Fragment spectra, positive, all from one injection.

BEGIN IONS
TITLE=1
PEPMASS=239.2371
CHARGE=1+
81.0694 53 C6H9+
82.0479 3
83.0860 49 C6H11+
84.0851 3
85.1006 64 C6H13+
88.0018 5
93.0688 8
95.0852 100 C7H11+
96.0885 9
97.1014 14 C7H13+
99.0796 11 C6H11O+
99.1150 8
107.0883 5
108.9590 4
109.1013 23 C8H13+
110.1074 5
111.1167 9 C8H15+
113.1329 5 C8H17+
117.9579 3
123.1187 29
124.1198 4
126.1353 4
137.1320 8 C10H17+
140.9559 4
155.9662 3
156.9258 5
156.9915 6
158.1663 5
161.1309 5
165.1659 6
174.9389 3
180.1419 5
181.1257 5
186.1431 4
202.1779 4
221.2295 4
END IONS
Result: The ion is C16H31O+. Observed at 629 s.

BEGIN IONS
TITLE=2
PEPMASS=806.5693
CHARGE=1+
86.0956 3
124.9997 5 C2H6O4P+
184.0732 100 C5H15NO4P+
185.0767 5
806.5730 23 precursor
END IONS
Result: phosphatidylcholine; PC 38:6; C46H80NO8P; [M+H]+. Sum composition; the individual chains are not resolved. Observed at 634 s.

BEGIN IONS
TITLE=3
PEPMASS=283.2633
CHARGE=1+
81.0698 53 C6H9+
83.0857 62 C6H11+
85.1008 48 C6H13+
93.0703 18 C7H9+
95.0856 17 C7H11+
97.0642 29 C6H9O+
97.1017 63 C7H13+
101.0598 26 C5H9O2+
107.0832 23
109.0999 32
111.0795 16 C7H11O+
111.1170 45 C8H15+
115.0749 22 C6H11O2+
121.1006 68 C9H13+
123.1165 11 C9H15+
125.0960 36 C8H13O+
135.1175 32 C10H15+
139.1124 42 C9H15O+
143.1065 15 C8H15O2+
149.1326 43 C11H17+
153.1274 22 C10H17O+
157.1237 16
163.1471 16
167.1415 37
171.1396 22
177.1654 19
181.1586 29 C12H21O+
185.1560 13
191.1770 11
195.1737 20 C13H23O+ loss of C5H12O
199.1713 11
247.2406 88
248.2429 22
265.2531 100 C18H33O+ loss of H2O
266.2552 25
283.2610 18 precursor
END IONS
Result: The ion is C18H35O2+. Observed at 646 s.

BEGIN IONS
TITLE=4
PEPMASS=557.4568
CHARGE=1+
81.0705 4 C6H9+
83.0845 3 C6H11+
95.0854 26 C7H11+
97.1005 4 C7H13+
105.0678 3
109.1013 9 C8H13+
117.0695 3 C9H9+
119.0845 5 C9H11+
121.1003 9 C9H13+
123.1164 3 C9H15+
131.0839 2
139.1114 3 C9H15O+
145.1004 7 C11H13+
147.1140 5
159.1162 4 C12H15+
161.1321 6 C12H17+
169.1007 3 C13H13+
173.1314 4 C13H17+
175.1469 4
223.1692 4 C14H23O2+
263.2369 3 C18H31O+
273.2190 3
277.2177 8
279.2346 5
305.2474 3 C20H33O2+
307.2614 3
331.2624 3 C22H35O2+
335.2212 3 C20H31O4+
449.3595 7
461.3602 4 C29H49O4+ loss of C7H12
463.3829 5
519.4175 2
522.4575 4
539.4473 8 C36H59O3+ loss of H2O
555.4464 4
557.4578 100 precursor
END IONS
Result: The ion is C36H61O4+. Observed at 650 s.

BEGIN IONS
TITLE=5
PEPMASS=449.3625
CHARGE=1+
81.0712 14
95.0842 15
109.0980 9
111.1131 8
117.0694 7 C9H9+
119.0852 12 C9H11+
121.1030 8
123.1214 8
131.0850 7 C10H11+
135.1165 7 C10H15+
137.1322 8 C10H17+
145.1021 8
147.1146 13
159.1144 7
163.1487 8 C12H19+
171.1159 7 C13H15+
177.1633 8 C13H21+
187.1454 11
201.1621 7
279.2320 8 C18H31O2+
293.2445 8
301.2492 9
389.3396 26 C26H45O2+ loss of C2H4O2
395.3317 9 C28H43O+ loss of 3 H2O
403.3578 57 C27H47O2+ loss of CH2O2
404.3629 20
405.3750 8
413.3412 66 C28H45O2+ loss of 2 H2O
414.3467 16
415.3609 17
429.3418 8
431.3509 77 C28H47O3+ loss of H2O
432.3565 28
433.3559 12
447.3466 16
449.3605 100 precursor
END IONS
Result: The ion is C28H49O4+. Possibly formed in the source. Observed at 651 s.

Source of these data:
Source: Homo sapiens
Acquired on: maXis 4G
Preparation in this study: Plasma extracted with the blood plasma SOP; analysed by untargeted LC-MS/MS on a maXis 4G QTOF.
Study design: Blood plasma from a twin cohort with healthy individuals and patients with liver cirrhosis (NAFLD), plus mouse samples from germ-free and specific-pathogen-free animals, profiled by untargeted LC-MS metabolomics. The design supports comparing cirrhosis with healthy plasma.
Clinical group: healthy
Material: blood plasma
Data set: Nobel twin study blood plasma
